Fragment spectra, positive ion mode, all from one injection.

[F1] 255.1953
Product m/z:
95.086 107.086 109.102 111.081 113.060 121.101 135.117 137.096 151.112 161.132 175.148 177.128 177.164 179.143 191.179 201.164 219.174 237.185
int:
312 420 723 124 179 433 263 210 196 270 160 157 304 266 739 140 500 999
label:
[C7H11+] [C8H11+] [C8H13+] [C7H11O+] [C6H9O2+] [C9H13+] [C10H15+] [C9H13O+] [C10H15O+] [C12H17+] [C13H19+] [C12H17O+] [C13H21+] [C12H19O+] [C14H23+] [C15H21+] [C15H23O+] [C15H25O2+]
Composition C15H27O3+; not identified further. tR 9.1 min.

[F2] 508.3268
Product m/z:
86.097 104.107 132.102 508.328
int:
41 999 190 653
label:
[C5H12N+] [C5H14NO+] [C6H14NO2+] [C28H46NO7+ precursor]
Composition C28H46NO7+; not identified further. tR 9.5 min.

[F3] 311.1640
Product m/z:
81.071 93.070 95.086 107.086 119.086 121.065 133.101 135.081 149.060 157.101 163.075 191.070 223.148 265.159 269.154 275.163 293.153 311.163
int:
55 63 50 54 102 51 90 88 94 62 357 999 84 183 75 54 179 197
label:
[C6H9+] [C7H9+] [C7H11+] [C8H11+] [C9H11+] [C8H9O+] [C10H13+] [C9H11O+] [C9H9O2+] [C12H13+] [C10H11O2+] [C11H11O3+] [C17H19+] [C19H21O+] [C18H21O2+] - - [C20H23O3+ precursor]
Composition C20H23O3+; not identified further. tR 9.0 min.

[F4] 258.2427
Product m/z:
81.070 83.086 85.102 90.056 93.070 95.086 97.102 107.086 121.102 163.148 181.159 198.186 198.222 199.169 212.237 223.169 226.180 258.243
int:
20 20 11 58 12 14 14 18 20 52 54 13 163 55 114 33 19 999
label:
[C6H9+] [C6H11+] [C6H13+] [C3H8NO2+] [C7H9+] [C7H11+] [C7H13+] [C8H11+] [C9H13+] [C12H19+] [C12H21O+] [C12H24NO+] [C13H28N+] [C12H23O2+] [C14H30N+] - - [C15H32NO2+ precursor]
Likely formula C15H31NO2 ([M+H]+, ion C15H32NO2+). tR 8.9 min.

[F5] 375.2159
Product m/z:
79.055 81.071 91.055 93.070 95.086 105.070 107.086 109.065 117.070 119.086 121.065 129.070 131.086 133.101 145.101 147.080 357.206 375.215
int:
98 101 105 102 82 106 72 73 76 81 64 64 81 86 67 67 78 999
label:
[C6H7+] [C6H9+] [C7H7+] [C7H9+] [C7H11+] [C8H9+] [C8H11+] [C7H9O+] [C9H9+] [C9H11+] [C8H9O+] [C10H9+] [C10H11+] [C10H13+] [C11H13+] [C10H11O+] [C22H29O4+] [C22H31O5+ precursor]
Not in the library, but it fragments like Bufarenogin (CC12CCC(O)CC1CCC1C2C(=O)C(O)C2(C)C(c3ccc(=O)oc3)CCC12O) offset by -42.0106 = -C2H2O. That gives C22H30O5 ([M+H]+). The link is tentative. tR 9.2 min.

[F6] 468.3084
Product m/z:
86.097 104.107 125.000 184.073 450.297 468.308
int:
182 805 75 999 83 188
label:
[C5H12N+] [C5H14NO+] [C2H6O4P+] [C5H15NO4P+] - [C22H47NO7P+ precursor]
Level 3: LPC 14:0 | C22H46NO7P | [M+H]+. tR 9.6 min.

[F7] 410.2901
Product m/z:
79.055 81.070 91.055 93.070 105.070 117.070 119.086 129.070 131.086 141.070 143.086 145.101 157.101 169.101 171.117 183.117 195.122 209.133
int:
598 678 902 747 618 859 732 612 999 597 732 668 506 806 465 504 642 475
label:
[C6H7+] [C6H9+] [C7H7+] [C7H9+] [C8H9+] [C9H9+] [C9H11+] [C10H9+] [C10H11+] [C11H9+] [C11H11+] [C11H13+] [C12H13+] [C13H13+] [C13H15+] [C14H15+] - [C16H17+]
Likely formula C23H36O5 ([M+NH4]+, ion C23H40NO5+). tR 9.5 min.

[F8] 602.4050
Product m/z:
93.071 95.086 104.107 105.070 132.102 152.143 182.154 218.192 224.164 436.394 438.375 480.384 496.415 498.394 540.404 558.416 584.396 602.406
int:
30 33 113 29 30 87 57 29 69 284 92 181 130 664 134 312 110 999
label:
[C7H9+] [C7H11+] [C5H14NO+] [C8H9+] [C6H14NO2+] [C10H18N+] [C11H20NO+] [C15H24N+] [C13H22NO2+] [C31H50N+] [C30H48NO+] [C32H50NO2+] [C33H54NO2+] [C32H52NO3+] - [C34H56NO5+] [C35H54NO6+] [C35H56NO7+ precursor]
Formula only (level 4): ion C35H56NO7+; adduct uncertain. tR 8.8 min.

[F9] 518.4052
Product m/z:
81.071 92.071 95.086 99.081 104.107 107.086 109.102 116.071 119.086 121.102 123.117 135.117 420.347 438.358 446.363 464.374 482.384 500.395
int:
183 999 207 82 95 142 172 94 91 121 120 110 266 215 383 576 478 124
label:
[C6H9+] [C3H10NO2+] [C7H11+] [C6H11O+] [C5H14NO+] [C8H11+] [C8H13+] [C5H10NO2+] [C9H11+] [C9H13+] [C9H15+] [C10H15+] [C26H46NO3+] [C26H48NO4+] [C28H48NO3+] [C28H50NO4+] [C28H52NO5+] [C28H54NO6+]
Likely formula C28H55NO7 ([M+H]+, ion C28H56NO7+). tR 8.7 min.

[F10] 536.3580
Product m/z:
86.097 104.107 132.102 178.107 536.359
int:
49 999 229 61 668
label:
[C5H12N+] [C5H14NO+] [C6H14NO2+] [C7H16NO4+] [C30H50NO7+ precursor]
Level 4: C30H50NO7+. tR 9.8 min.

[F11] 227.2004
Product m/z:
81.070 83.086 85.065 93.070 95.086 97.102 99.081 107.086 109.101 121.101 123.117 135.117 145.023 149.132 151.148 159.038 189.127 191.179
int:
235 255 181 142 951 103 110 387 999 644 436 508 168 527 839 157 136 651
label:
[C6H9+] [C6H11+] [C5H9O+] [C7H9+] [C7H11+] [C7H13+] [C6H11O+] [C8H11+] [C8H13+] [C9H13+] [C9H15+] - - [C11H17+] [C11H19+] - - [C14H23+]
Composition C14H27O2+; not identified further. tR 9.6 min.

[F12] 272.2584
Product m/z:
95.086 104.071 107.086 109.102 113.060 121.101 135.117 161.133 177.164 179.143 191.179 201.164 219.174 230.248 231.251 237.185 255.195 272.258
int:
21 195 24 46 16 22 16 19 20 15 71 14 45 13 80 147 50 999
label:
[C7H11+] [C4H10NO2+] [C8H11+] [C8H13+] [C6H9O2+] [C9H13+] [C10H15+] - [C13H21+] - [C14H23+] - - [C14H32NO+] - - - [C16H34NO2+ precursor]
Composition C16H34NO2+; not identified further. tR 9.3 min.

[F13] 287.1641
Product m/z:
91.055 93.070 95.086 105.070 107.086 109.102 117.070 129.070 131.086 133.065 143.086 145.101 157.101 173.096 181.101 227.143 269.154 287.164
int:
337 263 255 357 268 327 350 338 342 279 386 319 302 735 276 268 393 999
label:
[C7H7+] [C7H9+] [C7H11+] [C8H9+] [C8H11+] [C8H13+] [C9H9+] [C10H9+] [C10H11+] [C9H9O+] [C11H11+] [C11H13+] [C12H13+] [C12H13O+] [C14H13+] [C16H19O+] [C18H21O2+] [C18H23O3+ precursor]
Composition C18H23O3+; not identified further. tR 9.5 min.

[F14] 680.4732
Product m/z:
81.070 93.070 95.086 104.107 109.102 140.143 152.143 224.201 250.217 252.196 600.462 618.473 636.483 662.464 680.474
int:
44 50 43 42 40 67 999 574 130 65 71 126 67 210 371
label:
[C6H9+] [C7H9+] [C7H11+] [C5H14NO+] [C8H13+] [C9H18N+] [C10H18N+] [C14H26NO+] [C16H28NO+] [C15H26NO2+] [C37H62NO5+] [C37H64NO6+] [C37H66NO7+] [C38H64NO8+] [C38H66NO9+ precursor]
Ion formula probably C38H66NO9+. tR 9.8 min.

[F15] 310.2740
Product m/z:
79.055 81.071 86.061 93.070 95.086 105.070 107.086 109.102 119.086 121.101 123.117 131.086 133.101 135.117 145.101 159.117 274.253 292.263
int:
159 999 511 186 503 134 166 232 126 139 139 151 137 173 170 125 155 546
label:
[C6H7+] [C6H9+] [C4H8NO+] [C7H9+] [C7H11+] [C8H9+] [C8H11+] [C8H13+] [C9H11+] [C9H13+] [C9H15+] [C10H11+] [C10H13+] [C10H15+] [C11H13+] [C12H15+] [C19H32N+] [C19H34NO+]
Composition C19H36NO2+; not identified further. tR 9.6 min.

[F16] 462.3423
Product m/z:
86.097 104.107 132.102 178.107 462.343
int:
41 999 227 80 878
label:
[C5H12N+] [C5H14NO+] [C6H14NO2+] [C7H16NO4+] [C24H48NO7+ precursor]
Composition C24H48NO7+; not identified further. tR 9.7 min.

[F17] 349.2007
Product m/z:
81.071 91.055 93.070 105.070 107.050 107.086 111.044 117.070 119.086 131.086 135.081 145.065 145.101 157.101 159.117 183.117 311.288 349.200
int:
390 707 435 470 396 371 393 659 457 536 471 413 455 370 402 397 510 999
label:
[C6H9+] [C7H7+] [C7H9+] [C8H9+] [C7H7O+] [C8H11+] [C6H7O2+] [C9H9+] [C9H11+] [C10H11+] [C9H11O+] [C10H9O+] [C11H13+] [C12H13+] [C12H15+] [C14H15+] - [C20H29O5+ precursor]
Composition C20H29O5+; not identified further. tR 9.0 min.

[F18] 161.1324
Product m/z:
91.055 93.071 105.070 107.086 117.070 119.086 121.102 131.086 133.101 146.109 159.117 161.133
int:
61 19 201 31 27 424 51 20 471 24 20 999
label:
[C7H7+] [C7H9+] [C8H9+] [C8H11+] [C9H9+] [C9H11+] [C9H13+] [C10H11+] [C10H13+] - - [C12H17+ precursor]
Composition C12H17+; not identified further. tR 9.4 min.

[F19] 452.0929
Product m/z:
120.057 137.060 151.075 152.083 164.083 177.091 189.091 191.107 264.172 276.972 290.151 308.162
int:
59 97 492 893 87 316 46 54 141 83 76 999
Unknown. tR 9.3 min.

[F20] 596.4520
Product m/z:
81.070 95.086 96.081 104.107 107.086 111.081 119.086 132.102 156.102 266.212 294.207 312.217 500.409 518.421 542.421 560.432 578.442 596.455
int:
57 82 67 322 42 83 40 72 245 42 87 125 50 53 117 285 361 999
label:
[C6H9+] [C7H11+] [C6H10N+] [C5H14NO+] [C8H11+] [C7H11O+] [C9H11+] [C6H14NO2+] [C8H14NO2+] [C16H28NO2+] [C17H28NO3+] [C17H30NO4+] [C32H54NO3+] [C32H56NO4+] [C34H56NO4+] [C34H58NO5+] [C34H60NO6+] [C34H62NO7+ precursor]
Composition C34H62NO7+; not identified further. tR 9.8 min.

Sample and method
Source given for the study: Lingulodinium
Instrument: Q Exactive
Preparation in this study: PPL solid-phase extraction of seawater DOM and sea spray aerosol samples; untargeted LC-MS/MS on a Q Exactive in positive mode.
Study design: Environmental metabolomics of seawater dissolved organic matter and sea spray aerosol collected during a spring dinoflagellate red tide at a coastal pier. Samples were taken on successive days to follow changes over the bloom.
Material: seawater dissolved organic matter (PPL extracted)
Method: positive mode
Setting: coastal pier, red tide bloom
Dataset: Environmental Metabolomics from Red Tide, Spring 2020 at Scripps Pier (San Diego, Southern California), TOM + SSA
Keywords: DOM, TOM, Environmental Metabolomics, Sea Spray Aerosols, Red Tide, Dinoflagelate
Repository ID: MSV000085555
